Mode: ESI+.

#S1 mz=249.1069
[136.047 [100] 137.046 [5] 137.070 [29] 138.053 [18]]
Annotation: Composition C8H14N6NaO2+; not identified further. Another ion of the same compound would help confirm this. (p = 0.95). RT 16 s.
Peak formulas, by exact mass: 136.047 C4H7N3NaO+

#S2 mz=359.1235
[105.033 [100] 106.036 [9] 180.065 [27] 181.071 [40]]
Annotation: Composition C18H19N2O6+; not identified further. Class: Benzene and substituted derivatives. (p = 1.00). RT 59 s.
Peak formulas, by exact mass: 105.033 C7H5O+; 180.065 C9H10NO3+; 181.071 C9H11NO3+•
Ranked candidates for C9H9NO3 [2M+H]+: Hippuric acid, O=C(O)CNC(=O)c1ccccc1 0.30; something else 0.70

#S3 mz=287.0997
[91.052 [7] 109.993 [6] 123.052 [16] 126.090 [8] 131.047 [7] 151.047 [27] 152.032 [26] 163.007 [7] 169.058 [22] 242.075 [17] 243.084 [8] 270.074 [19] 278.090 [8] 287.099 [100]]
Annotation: Best structure, with high confidence: Phenylacetylglutamine, NC(=O)CCC(NC(=O)Cc1ccccc1)C(=O)O (C13H16N2O4, [M+Na]+). Class: Carboxylic acids and derivatives. (p = 0.91). RT 105 s.
Peak formulas, by exact mass: 123.052 C4H8N2NaO+; 126.090 C7H12NO+; 131.047 C7H8NaO+; 151.047 C5H8N2NaO2+; 152.032 C5H7NNaO3+; 169.058 C5H10N2NaO3+; 243.084 C12H14NNaO3+•; 270.074 C13H13NNaO4+; 287.099 C13H16N2NaO4+ precursor
Ranked candidates for C13H16N2O4 [M+Na]+: Phenylacetylglutamine, NC(=O)CCC(NC(=O)Cc1ccccc1)C(=O)O 0.91; something else 0.09

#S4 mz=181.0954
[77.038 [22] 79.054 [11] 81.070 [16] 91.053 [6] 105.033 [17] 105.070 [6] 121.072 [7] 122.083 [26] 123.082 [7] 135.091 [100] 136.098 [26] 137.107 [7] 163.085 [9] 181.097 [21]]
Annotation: Composition C9H13N2O2+; not identified further. (p = 0.99). RT 139 s.
Peak formulas, by exact mass: 77.038 C6H5+; 79.054 C6H7+; 81.070 C6H9+; 91.053 C7H7+; 105.033 C7H5O+; 122.083 C7H10N2+•; 135.091 C8H11N2+; 136.098 C8H12N2+•; 137.107 C8H13N2+; 163.085 C9H11N2O+; 181.097 C9H13N2O2+ precursor

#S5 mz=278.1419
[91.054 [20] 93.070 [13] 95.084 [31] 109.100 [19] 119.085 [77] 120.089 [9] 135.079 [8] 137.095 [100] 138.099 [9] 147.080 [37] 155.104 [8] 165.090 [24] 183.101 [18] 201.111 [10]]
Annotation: Ion C12H24NO4S+, likely [M+NH4]+ of C12H20O4S; structure open. (p = 0.74). RT 179 s.
Peak formulas, by exact mass: 91.054 C7H7+; 93.070 C7H9+; 95.084 C7H11+; 109.100 C8H13+; 119.085 C9H11+; 135.079 C9H11O+; 137.095 C9H13O+; 147.080 C10H11O+; 155.104 C9H15O2+; 165.090 C10H13O2+; 183.101 C10H15O3+; 201.111 C10H17O4+

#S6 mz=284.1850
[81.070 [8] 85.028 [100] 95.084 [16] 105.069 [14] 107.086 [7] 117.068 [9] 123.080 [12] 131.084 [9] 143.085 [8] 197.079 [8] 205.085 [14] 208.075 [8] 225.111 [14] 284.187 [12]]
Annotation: Composition C15H26NO4+; not identified further. (p = 0.98). RT 184 s.
Peak formulas, by exact mass: 81.070 C6H9+; 85.028 C4H5O2+; 95.084 C7H11+; 105.069 C8H9+; 107.086 C8H11+; 117.068 C9H9+; 123.080 C8H11O+; 131.084 C10H11+; 143.085 C11H11+; 197.079 C10H13O4+; 225.111 C12H17O4+; 284.187 C15H26NO4+ precursor

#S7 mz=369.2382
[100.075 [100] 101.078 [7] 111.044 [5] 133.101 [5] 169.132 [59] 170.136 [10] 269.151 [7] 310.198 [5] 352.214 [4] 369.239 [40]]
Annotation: Ion formula probably C19H33N2O5+. (p = 0.90). RT 191 s.
Peak formulas, by exact mass: 100.075 C5H10NO+; 111.044 C6H7O2+; 133.101 C10H13+; 169.132 C9H17N2O+; 269.151 C18H21O2+; 310.198 C17H28NO4+; 369.239 C19H33N2O5+ precursor

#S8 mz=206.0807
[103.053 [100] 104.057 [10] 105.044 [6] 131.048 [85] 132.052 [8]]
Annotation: Composition C11H12NO3+; not identified further. Class: Cinnamic acids and derivatives. (p = 0.92). RT 195 s.
Peak formulas, by exact mass: 103.053 C8H7+; 131.048 C9H7O+

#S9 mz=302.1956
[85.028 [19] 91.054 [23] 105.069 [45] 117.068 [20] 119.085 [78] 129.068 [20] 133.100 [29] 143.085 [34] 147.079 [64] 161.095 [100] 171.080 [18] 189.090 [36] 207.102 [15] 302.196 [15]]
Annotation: Composition C15H28NO5+; not identified further. (p = 0.99). RT 197 s.
Peak formulas, by exact mass: 85.028 C4H5O2+; 91.054 C7H7+; 105.069 C8H9+; 117.068 C9H9+; 119.085 C9H11+; 129.068 C10H9+; 133.100 C10H13+; 143.085 C11H11+; 147.079 C10H11O+; 161.095 C11H13O+; 171.080 C12H11O+; 189.090 C12H13O2+; 302.196 C15H28NO5+ precursor

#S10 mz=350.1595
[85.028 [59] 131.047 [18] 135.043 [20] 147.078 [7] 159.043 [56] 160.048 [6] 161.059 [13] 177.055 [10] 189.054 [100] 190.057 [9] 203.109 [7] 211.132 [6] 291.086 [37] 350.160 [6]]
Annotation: Composition C18H24NO6+; not identified further. (p = 0.92). RT 212 s.
Peak formulas, by exact mass: 85.028 C4H5O2+; 131.047 C9H7O+; 135.043 C8H7O2+; 147.078 C10H11O+; 159.043 C10H7O2+; 161.059 C10H9O2+; 177.055 C10H9O3+; 189.054 C11H9O3+; 211.132 C12H19O3+; 291.086 C15H15O6+; 350.160 C18H24NO6+ precursor

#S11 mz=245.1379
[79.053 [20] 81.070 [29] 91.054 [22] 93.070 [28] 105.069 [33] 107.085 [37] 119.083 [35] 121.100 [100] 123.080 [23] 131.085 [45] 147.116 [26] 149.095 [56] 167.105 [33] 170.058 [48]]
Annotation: Ion C12H21O5+, likely [M+H]+ of C12H20O5; structure open. (p = 0.95). RT 217 s.
Peak formulas, by exact mass: 79.053 C6H7+; 81.070 C6H9+; 91.054 C7H7+; 93.070 C7H9+; 105.069 C8H9+; 107.085 C8H11+; 121.100 C9H13+; 123.080 C8H11O+; 131.085 C10H11+; 147.116 C11H15+; 149.095 C10H13O+; 167.105 C10H15O2+

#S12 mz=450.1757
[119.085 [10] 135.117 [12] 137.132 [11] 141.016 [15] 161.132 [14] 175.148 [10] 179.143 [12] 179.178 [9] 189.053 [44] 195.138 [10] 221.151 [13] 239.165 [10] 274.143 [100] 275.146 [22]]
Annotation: Ion C22H28NO9+, likely [M+H]+ of C22H27NO9; structure open. (p = 0.93). RT 232 s.
Peak formulas, by exact mass: 119.085 C9H11+; 135.117 C10H15+; 137.132 C10H17+; 141.016 C6H5O4+; 161.132 C12H17+; 175.148 C13H19+; 179.143 C12H19O+; 179.178 C13H23+; 189.053 C11H9O3+; 221.151 C14H21O2+; 274.143 C16H20NO3+
Ranked candidates for C22H27NO9 [M+H]+: O=C(O)C1OC(Oc2cc(C=CC=CC(=O)N3CCCCC3)ccc2O)C(O)C(O)C1O 0.19; O=C(O)C1OC(Oc2ccc(C=CC=CC(=O)N3CCCCC3)cc2O)C(O)C(O)C1O (in silico) 0.07; something else 0.74

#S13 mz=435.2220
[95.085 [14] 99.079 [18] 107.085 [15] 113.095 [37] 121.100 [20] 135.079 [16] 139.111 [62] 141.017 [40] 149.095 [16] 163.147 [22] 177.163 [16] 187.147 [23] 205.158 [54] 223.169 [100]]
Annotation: Ion C20H35O10+, likely [M+H]+ of C20H34O10; structure open. Class: Fatty Acyls. (p = 0.91). RT 239 s.
Peak formulas, by exact mass: 95.085 C7H11+; 99.079 C6H11O+; 107.085 C8H11+; 113.095 C7H13O+; 121.100 C9H13+; 135.079 C9H11O+; 139.111 C9H15O+; 141.017 C6H5O4+; 149.095 C10H13O+; 163.147 C12H19+; 177.163 C13H21+; 187.147 C14H19+; 205.158 C14H21O+; 223.169 C14H23O2+

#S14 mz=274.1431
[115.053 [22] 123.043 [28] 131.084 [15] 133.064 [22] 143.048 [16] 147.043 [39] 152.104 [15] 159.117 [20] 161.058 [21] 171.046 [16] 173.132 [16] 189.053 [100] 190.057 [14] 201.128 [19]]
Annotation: Composition C16H20NO3+; not identified further. (p = 1.00). RT 239 s.
Peak formulas, by exact mass: 115.053 C9H7+; 123.043 C7H7O2+; 131.084 C10H11+; 133.064 C9H9O+; 143.048 C10H7O+; 147.043 C9H7O2+; 161.058 C10H9O2+; 173.132 C13H17+; 189.053 C11H9O3+

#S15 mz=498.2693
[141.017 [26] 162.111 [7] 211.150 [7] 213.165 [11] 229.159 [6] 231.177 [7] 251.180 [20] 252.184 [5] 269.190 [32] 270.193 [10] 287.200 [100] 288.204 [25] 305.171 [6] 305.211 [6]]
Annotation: Ion C25H40NO9+, likely [M+NH4]+ of C25H36O9; structure open. Class: Steroids and steroid derivatives. (p = 0.91). RT 254 s.
Peak formulas, by exact mass: 141.017 C6H5O4+; 162.111 C7H16NO3+; 229.159 C16H21O+; 269.190 C19H25O+; 287.200 C19H27O2+; 305.171 C18H25O4+; 305.211 C19H29O3+
Ranked candidates for C25H36O9 [M+NH4]+: 11-Oxo-androsterone glucuronide, CC12CC(=O)C3C(CCC4CC(OC5OC(C(=O)O)C(O)C(O)C5O)CCC43C)C1CCC2=O 0.10; something else 0.90

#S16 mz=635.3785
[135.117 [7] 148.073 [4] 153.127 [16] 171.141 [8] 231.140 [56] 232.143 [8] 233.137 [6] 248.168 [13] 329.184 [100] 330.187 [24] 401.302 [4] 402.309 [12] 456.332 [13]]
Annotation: No annotation. RT 261 s.

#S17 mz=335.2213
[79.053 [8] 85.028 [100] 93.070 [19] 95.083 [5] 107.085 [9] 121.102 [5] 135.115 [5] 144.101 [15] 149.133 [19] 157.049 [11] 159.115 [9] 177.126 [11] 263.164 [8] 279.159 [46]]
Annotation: Composition C20H31O4+; not identified further. (p = 1.00). RT 269 s.
Peak formulas, by exact mass: 79.053 C6H7+; 85.028 C4H5O2+; 93.070 C7H9+; 107.085 C8H11+; 135.115 C10H15+; 157.049 C7H9O4+; 159.115 C12H15+; 177.126 C12H17O+; 263.164 C16H23O3+; 279.159 C16H23O4+

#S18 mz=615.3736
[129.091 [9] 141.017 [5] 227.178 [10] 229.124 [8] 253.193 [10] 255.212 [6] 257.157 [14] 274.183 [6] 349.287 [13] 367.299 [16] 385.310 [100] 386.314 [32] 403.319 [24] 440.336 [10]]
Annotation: Ion C32H55O11+, likely [M+H]+ of C32H54O11; structure open. Class: Steroids and steroid derivatives. (p = 0.91). RT 282 s.
Peak formulas, by exact mass: 129.091 C7H13O2+; 141.017 C6H5O4+; 227.178 C17H23+; 253.193 C19H25+; 385.310 C26H41O2+; 403.319 C26H43O3+

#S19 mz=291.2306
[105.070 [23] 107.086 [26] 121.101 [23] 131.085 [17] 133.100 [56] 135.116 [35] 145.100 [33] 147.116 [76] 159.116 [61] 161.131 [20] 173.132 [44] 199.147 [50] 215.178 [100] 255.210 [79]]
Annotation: Ion C19H31O2+, likely [M+H]+ of C19H30O2; structure open. Class: Steroids and steroid derivatives. (p = 0.94). RT 285 s.
Peak formulas, by exact mass: 105.070 C8H9+; 107.086 C8H11+; 121.101 C9H13+; 131.085 C10H11+; 133.100 C10H13+; 135.116 C10H15+; 145.100 C11H13+; 147.116 C11H15+; 159.116 C12H15+; 161.131 C12H17+; 173.132 C13H17+; 215.178 C16H23+; 255.210 C19H27+
Ranked candidates for C19H30O2 [M+H]+: Androsterone, CC12CCC3C(CCC4CC(O)CCC43C)C1CCC2=O 0.23; CC12CCC(O)CC1CCC1C3CCC(=O)CC3CCC12 0.06; 3-Hydroxyandrostan-16-one, CC12CCC3C(CCC4CC(O)CCC43C)C1CC(=O)C2 0.06; CC12CCC3C(CCC4(C)C(=O)CCC34)C1CCC(O)C2 0.03; something else 0.62

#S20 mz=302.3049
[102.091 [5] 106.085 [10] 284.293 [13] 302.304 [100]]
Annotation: Composition C18H40NO2+; not identified further. (p = 1.00). RT 353 s.
Peak formulas, by exact mass: 284.293 C18H38NO+; 302.304 C18H40NO2+ precursor

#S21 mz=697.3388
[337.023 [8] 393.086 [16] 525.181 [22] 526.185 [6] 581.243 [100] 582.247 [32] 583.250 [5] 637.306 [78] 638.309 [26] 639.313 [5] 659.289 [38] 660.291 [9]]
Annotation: Not annotated. RT 488 s.

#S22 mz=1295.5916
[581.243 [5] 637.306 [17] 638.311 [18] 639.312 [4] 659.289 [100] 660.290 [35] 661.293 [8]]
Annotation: Unassigned. RT 488 s.

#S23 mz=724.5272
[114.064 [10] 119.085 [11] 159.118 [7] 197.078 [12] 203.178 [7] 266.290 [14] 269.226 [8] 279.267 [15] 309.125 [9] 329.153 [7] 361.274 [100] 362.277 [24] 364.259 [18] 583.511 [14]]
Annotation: Ion C41H75NO7P+, likely [M+H]+ of C41H74NO7P; structure open. Class: Glycerophospholipids. (p = 0.99). RT 572 s.
Peak formulas, by exact mass: 119.085 C9H11+; 203.178 C15H23+; 269.226 C20H29+; 279.267 C19H35O+; 329.153 C23H21O2+

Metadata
Organism: Homo sapiens
Acquired on: maXis
Treatment: flash freeze
Material: urine
Data set: Urine Storage Study 5.16.22
